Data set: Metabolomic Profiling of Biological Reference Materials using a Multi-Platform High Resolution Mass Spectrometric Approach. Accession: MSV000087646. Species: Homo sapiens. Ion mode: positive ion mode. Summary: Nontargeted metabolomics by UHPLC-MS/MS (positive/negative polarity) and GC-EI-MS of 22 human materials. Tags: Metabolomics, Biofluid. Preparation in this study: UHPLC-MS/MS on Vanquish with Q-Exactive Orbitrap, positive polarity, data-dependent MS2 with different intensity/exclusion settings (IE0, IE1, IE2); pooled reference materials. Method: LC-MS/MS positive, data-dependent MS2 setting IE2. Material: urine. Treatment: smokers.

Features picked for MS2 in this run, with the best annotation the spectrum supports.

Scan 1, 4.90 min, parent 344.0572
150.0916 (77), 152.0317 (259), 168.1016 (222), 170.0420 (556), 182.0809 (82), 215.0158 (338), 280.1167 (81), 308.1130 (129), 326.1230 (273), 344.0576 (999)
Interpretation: Ion C11H15NNaO10+, likely [M+Na]+ of C11H15NO10; structure open. Likely class: Carboxylic acids and derivatives. Estimated probability 0.97.
Candidates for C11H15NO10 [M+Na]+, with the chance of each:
0.11 O=C(O)CCC(NC(=O)CC(O)(CC(=O)O)C(=O)O)C(=O)O
0.10 O=C(O)CCC(NC(=O)C(O)(CC(=O)O)CC(=O)O)C(=O)O
0.08 NC(CCC(=O)OC(CC(=O)O)(CC(=O)O)C(=O)O)C(=O)O
0.08 NC(CCC(=O)O)C(=O)OC(CC(=O)O)(CC(=O)O)C(=O)O
0.06 NC(CCC(=O)O)C(=O)OC(=O)CC(O)(CC(=O)O)C(=O)O
0.57 something else
Peak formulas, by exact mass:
152.0317 = C5H7NNaO3+ loss of C6H8O7
170.0420 = C5H9NNaO4+ loss of C6H6O6
182.0809 = C9H12NO3+ loss of C2H3NaO7
215.0158 = C6H8NaO7+ loss of C5H7NO3
344.0576 = C11H15NNaO10+ precursor

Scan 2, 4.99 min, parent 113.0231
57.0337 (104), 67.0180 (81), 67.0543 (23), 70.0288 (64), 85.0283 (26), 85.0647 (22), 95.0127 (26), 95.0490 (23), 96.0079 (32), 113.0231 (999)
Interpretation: Ion C5H5O3+, likely [M+H]+ of C5H4O3; structure open. Estimated probability 0.95.
Peak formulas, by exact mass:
57.0337 = C3H5O+ loss of C2O2
67.0180 = C4H3O+ loss of CH2O2
85.0283 = C4H5O2+ loss of CO
95.0127 = C5H3O2+ loss of H2O
113.0231 = C5H5O3+ precursor

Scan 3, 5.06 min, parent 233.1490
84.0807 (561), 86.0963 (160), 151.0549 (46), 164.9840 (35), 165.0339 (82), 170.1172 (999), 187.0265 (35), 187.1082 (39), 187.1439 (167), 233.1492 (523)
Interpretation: Ion C10H21N2O4+, likely [M+H]+ of C10H20N2O4; structure open. Likely class: Carboxylic acids and derivatives. Estimated probability 0.94.
Candidates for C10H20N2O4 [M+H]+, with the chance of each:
0.10 CCC(NC(CCCCN)C(=O)O)C(=O)O
0.05 NCCCCCNC(CCC(=O)O)C(=O)O (in silico)
0.85 something else
Peak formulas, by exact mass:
84.0807 = C5H10N+ loss of C5H11NO4
86.0963 = C5H12N+ loss of C5H9NO4
170.1172 = C9H16NO2+ loss of CH5NO2
187.1439 = C9H19N2O2+ loss of CH2O2
233.1492 = C10H21N2O4+ precursor

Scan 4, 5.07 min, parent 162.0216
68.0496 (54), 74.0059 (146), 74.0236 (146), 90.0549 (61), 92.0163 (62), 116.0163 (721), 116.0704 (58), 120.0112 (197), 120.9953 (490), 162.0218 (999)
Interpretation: The ion is C5H8NO3S+. Likely class: Carboxylic acids and derivatives. Estimated probability 1.00.
Peak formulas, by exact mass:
68.0496 = C4H6N+ loss of CH2O3S
74.0059 = C2H4NS+ loss of C3H4O3
74.0236 = C2H4NO2+ loss of C3H4OS
90.0549 = C3H8NO2+ loss of C2OS
92.0163 = C2H6NOS+ loss of C3H2O2
116.0163 = C4H6NOS+ loss of CH2O2
120.0112 = C3H6NO2S+ loss of C2H2O
120.9953 = C3H5O3S+ loss of C2H3N
162.0218 = C5H8NO3S+ precursor

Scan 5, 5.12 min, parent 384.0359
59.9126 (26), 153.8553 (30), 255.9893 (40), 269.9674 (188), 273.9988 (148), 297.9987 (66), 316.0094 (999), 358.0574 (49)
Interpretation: Unassigned.

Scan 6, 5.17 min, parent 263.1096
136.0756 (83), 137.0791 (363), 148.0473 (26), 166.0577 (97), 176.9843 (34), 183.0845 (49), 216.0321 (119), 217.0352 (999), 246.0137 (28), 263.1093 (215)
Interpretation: No confident match or formula.

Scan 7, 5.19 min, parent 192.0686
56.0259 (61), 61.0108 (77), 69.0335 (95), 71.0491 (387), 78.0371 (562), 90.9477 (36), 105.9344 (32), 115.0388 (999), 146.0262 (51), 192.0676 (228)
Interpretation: Ion C7H14NO3S+, likely [M+H]+ of C7H13NO3S; structure open. Estimated probability 0.76.
Peak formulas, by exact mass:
61.0108 = C2H5S+ loss of C5H9NO3
69.0335 = C4H5O+ loss of C3H9NO2S
71.0491 = C4H7O+ loss of C3H7NO2S
78.0371 = C2H8NS+ loss of C5H6O3
115.0388 = C5H7O3+ loss of C2H7NS
146.0262 = C5H8NO2S+ loss of C2H6O
192.0676 = C7H14NO3S+ precursor

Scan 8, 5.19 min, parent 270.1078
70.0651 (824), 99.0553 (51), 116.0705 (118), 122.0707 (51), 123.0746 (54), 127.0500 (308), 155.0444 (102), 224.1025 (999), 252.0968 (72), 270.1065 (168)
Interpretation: Ion C11H16N3O5+, likely [M+H]+ of C11H15N3O5; structure open. Likely class: Carboxylic acids and derivatives. Estimated probability 0.99.
Candidates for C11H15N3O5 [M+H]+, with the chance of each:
0.47 CN1CC(=O)N(CC(=O)N2CCCC2C(=O)O)C1=O
0.53 something else
Peak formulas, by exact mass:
70.0651 = C4H8N+
99.0553 = C4H7N2O+ loss of C7H9NO4
116.0705 = C5H10NO2+ loss of C6H6N2O3
122.0707 = C6H8N3+ loss of C5H8O5
127.0500 = C5H7N2O2+ loss of C6H9NO3
155.0444 = C6H7N2O3+ loss of C5H9NO2
224.1025 = C10H14N3O3+ loss of CH2O2
252.0968 = C11H14N3O4+ loss of H2O
270.1065 = C11H16N3O5+ precursor

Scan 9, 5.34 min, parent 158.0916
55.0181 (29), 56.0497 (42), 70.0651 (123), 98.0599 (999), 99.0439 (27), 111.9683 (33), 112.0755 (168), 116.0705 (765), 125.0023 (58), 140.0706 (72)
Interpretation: The ion is C6H12N3O2+. Estimated probability 0.99.
Peak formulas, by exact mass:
56.0497 = C3H6N+ loss of C3H6N2O2
70.0651 = C4H8N+ loss of C2H4N2O2
98.0599 = C5H8NO+ loss of CH4N2O
116.0705 = C5H10NO2+ loss of CH2N2

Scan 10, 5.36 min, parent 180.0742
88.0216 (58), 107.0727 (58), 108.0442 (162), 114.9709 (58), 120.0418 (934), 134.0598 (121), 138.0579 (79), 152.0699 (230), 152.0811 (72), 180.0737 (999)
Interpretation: The ion is C6H11N3NaO2+. This ion alone may not settle the call. Estimated probability 0.97.
Peak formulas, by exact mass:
108.0442 = C6H6NO+ loss of H5N2NaO
120.0418 = C5H7NNaO+ loss of CH4N2O
180.0737 = C6H11N3NaO2+ precursor

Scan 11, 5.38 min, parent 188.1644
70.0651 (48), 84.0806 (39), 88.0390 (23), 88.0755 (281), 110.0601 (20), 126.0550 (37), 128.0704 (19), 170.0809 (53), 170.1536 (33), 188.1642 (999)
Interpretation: Ion C10H22NO2+, likely [M+H]+ of C10H21NO2; structure open. Estimated probability 0.92.
Peak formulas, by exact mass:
70.0651 = C4H8N+ loss of C6H14O2
84.0806 = C5H10N+ loss of C5H12O2
88.0390 = C3H6NO2+ loss of C7H16
88.0755 = C4H10NO+ loss of C6H12O
170.1536 = C10H20NO+ loss of H2O
188.1642 = C10H22NO2+ precursor

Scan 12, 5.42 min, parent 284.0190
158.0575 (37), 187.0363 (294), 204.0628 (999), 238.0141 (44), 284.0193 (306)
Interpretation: Ion C9H11NNaO6S+, likely [M+Na]+ of C9H11NO6S; structure open. Estimated probability 0.97.
Candidates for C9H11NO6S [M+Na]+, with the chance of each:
0.21 tyrosine O-sulfate, NC(Cc1ccc(OS(=O)(=O)O)cc1)C(=O)O
0.05 N-sulfotyrosine, O=C(O)C(Cc1ccc(O)cc1)NS(=O)(=O)O
0.74 something else
Peak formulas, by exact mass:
187.0363 = C9H8NaO3+ loss of H3NO3S
204.0628 = C9H11NNaO3+ loss of SO3
238.0141 = C8H9NNaO4S+ loss of CH2O2
284.0193 = C9H11NNaO6S+ precursor
